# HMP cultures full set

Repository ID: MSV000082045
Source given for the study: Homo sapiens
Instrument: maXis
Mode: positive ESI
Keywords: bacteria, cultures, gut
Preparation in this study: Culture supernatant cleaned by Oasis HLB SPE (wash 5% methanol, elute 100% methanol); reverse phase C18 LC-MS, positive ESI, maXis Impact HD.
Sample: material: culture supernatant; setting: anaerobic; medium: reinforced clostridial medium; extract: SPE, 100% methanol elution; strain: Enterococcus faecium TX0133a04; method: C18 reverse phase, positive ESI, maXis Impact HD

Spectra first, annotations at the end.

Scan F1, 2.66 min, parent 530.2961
W, up to 4% | 274.155; 399.202
M, 4 to 15% | 120.080 [C8H10N+]; 230.158; 302.149 [C16H20N3O3+]; 376.223 [C20H30N3O4+ (C7H10N2O2 lost)]
S, 15 to 50% | 127.086 [C6H11N2O+]; 155.081 [C7H11N2O2+]; 530.296 [C27H40N5O6+ (precursor)]
VS, over 50% | 229.154 [C11H21N2O3+]
Scan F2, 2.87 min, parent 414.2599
W, up to 4% | 116.069; 183.147; 186.114
M, 4 to 15% | 86.096 [C5H12N+]; 230.159
S, 15 to 50% | 158.117 [C8H16NO2+]
VS, over 50% | 229.155 [C11H21N2O3+ (C9H15NO3 lost)]
Scan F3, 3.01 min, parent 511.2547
M, 4 to 15% | 86.096 [C5H12N+]; 284.121
S, 15 to 50% | 228.118 [C6H18N3O6+]; 229.156 [C11H21N2O3+]; 256.114; 283.107 [C16H15N2O3+]; 380.159 [C21H22N3O4+ (C6H13NO2 lost)]
VS, over 50% | 130.066 [C9H8N+]; 227.119 [C14H15N2O+]; 255.113 [C15H15N2O2+]

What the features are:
F1 (530.2961): Likely formula C27H39N5O6 ([M+H]+, ion C27H40N5O6+). Likely class: Polypeptides.
Possible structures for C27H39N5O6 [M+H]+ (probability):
- CCC(C)C(NC(=O)C1CCCN1C(=O)C(Cc1ccccc1)NC(=O)C1CCCN1C(=O)CN)C(=O)O 0.49
- CC(C)CC(NC(=O)C1CCCN1C(=O)C(Cc1ccccc1)NC(=O)C1CCCN1C(=O)CN)C(=O)O 0.21
- none of these 0.30
F2 (414.2599): Likely formula C20H35N3O6 ([M+H]+, ion C20H36N3O6+). Likely class: Polypeptides. Confidence 0.99.
F3 (511.2547): Likely formula C27H34N4O6 ([M+H]+, ion C27H35N4O6+). Confidence 0.92.
